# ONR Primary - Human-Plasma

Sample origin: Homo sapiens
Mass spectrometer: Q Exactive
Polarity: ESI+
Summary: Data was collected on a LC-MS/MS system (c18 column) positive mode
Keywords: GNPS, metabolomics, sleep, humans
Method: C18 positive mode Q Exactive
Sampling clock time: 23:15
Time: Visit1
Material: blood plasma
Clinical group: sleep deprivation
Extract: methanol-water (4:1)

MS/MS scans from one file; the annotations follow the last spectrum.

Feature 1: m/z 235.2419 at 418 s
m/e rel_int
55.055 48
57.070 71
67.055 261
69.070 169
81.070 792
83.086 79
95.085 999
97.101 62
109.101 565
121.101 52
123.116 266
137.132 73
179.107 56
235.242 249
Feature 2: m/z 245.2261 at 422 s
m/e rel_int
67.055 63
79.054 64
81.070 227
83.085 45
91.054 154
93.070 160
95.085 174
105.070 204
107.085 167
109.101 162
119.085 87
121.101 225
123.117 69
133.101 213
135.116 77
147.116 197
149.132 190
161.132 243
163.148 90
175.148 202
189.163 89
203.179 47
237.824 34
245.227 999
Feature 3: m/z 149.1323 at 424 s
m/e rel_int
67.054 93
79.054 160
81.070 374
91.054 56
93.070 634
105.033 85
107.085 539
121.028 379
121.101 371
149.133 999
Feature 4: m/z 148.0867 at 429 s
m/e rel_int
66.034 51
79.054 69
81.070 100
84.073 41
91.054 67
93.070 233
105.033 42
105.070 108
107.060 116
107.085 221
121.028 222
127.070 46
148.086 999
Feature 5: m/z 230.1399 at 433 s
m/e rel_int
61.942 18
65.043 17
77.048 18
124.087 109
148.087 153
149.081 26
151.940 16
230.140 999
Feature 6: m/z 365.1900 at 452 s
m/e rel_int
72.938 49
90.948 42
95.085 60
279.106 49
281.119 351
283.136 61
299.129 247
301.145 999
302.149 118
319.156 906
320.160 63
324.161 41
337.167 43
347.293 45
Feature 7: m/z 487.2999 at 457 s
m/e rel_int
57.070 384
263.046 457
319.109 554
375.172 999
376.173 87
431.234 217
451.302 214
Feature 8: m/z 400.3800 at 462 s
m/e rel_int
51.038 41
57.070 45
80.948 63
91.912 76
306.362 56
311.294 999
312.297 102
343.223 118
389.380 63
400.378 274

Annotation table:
1 (235.2419): Ion formula C17H31+; adduct and structure open.
Fragment ions: 235.242 C17H31+ precursor; 137.132 C10H17+ (loss of C7H14); 123.116 C9H15+ (loss of C8H16); 121.101 C9H13+ (loss of C8H18); 109.101 C8H13+ (loss of C9H18); 97.101 C7H13+ (loss of C10H18); 95.085 C7H11+ (loss of C10H20); 83.086 C6H11+ (loss of C11H20); 81.070 C6H9+ (loss of C11H22); 69.070 C5H9+ (loss of C12H22); 67.055 C5H7+ (loss of C12H24); 57.070 C4H9+ (loss of C13H22); 55.055 C4H7+ (loss of C13H24)
Ranked candidates: heptadeca-8,10-dien-7-ol, CCCCCCC=CC=CC(O)CCCCCC as [M+H-H2O]+, p=0.14; heptadeca-9,11-dien-8-ol, CCCCCC=CC=CC(O)CCCCCCC as [M+H-H2O]+, p=0.14; heptadeca-7,9-dien-6-ol, CCCCCCCC=CC=CC(O)CCCCC as [M+H-H2O]+, p=0.13; 3Z,6Z,9Z-Heptadecatriene, CCC=CCC=CCC=CCCCCCCC as [M+H]+, p=0.08; something else, p=0.51
2 (245.2261): Ion formula C18H29+; adduct and structure open. Estimated probability 1.00.
Fragment ions: 245.227 C18H29+ precursor; 203.179 C15H23+ (loss of C3H6); 189.163 C14H21+ (loss of C4H8); 175.148 C13H19+ (loss of C5H10); 163.148 C12H19+ (loss of C6H10); 161.132 C12H17+ (loss of C6H12); 149.132 C11H17+ (loss of C7H12); 147.116 C11H15+ (loss of C7H14); 135.116 C10H15+ (loss of C8H14); 133.101 C10H13+ (loss of C8H16); 123.117 C9H15+ (loss of C9H14); 121.101 C9H13+ (loss of C9H16); 119.085 C9H11+ (loss of C9H18); 109.101 C8H13+ (loss of C10H16); 107.085 C8H11+ (loss of C10H18); 105.070 C8H9+ (loss of C10H20); 95.085 C7H11+ (loss of C11H18); 93.070 C7H9+ (loss of C11H20); 91.054 C7H7+ (loss of C11H22); 83.085 C6H11+ (loss of C12H18); 81.070 C6H9+ (loss of C12H20); 79.054 C6H7+ (loss of C12H22); 67.055 C5H7+ (loss of C13H22)
3 (149.1323): Ion formula C11H17+; adduct and structure open.
Fragment ions: 149.133 C11H17+ precursor; 121.101 C9H13+ (loss of C2H4); 107.085 C8H11+ (loss of C3H6); 93.070 C7H9+ (loss of C4H8); 91.054 C7H7+ (loss of C4H10); 81.070 C6H9+ (loss of C5H8); 79.054 C6H7+ (loss of C5H10); 67.054 C5H7+ (loss of C6H10)
4 (148.0867): Ion formula C8H10N3+; adduct and structure open. Possibly formed in the source. Estimated probability 0.99.
Fragment ions: 148.086 C8H10N3+ precursor; 107.060 C6H7N2+ (loss of C2H3N); 105.033 C5H3N3+•; 93.070 C7H9+ (loss of CHN3); 91.054 C7H7+ (loss of CH3N3); 81.070 C6H9+ (loss of C2HN3); 79.054 C6H7+ (loss of C2H3N3); 66.034 C4H4N+ (loss of C4H6N2)
5 (230.1399): Ion formula C12H16N5+; adduct and structure open. Estimated probability 0.98.
Fragment ions: 230.140 C12H16N5+ precursor; 148.087 C8H10N3+ (loss of C4H6N2); 124.087 C6H10N3+ (loss of C6H6N2)
6 (365.1900): Not annotated.
7 (487.2999): Unknown.
8 (400.3800): Ion formula C24H50NO3+; adduct and structure open. Estimated probability 0.99.
Fragment ions: 400.378 C24H50NO3+ precursor; 311.294 C20H39O2+ (loss of C4H11NO); 57.070 C4H9+
Ranked candidates for C24H50NO3 [M]+: 2-hydroxyethyl-dimethyl-(2-octadecanoyloxyethyl)azanium, CCCCCCCCCCCCCCCCCC(=O)OCC[N+](C)(C)CCO, p=0.46; something else, p=0.54
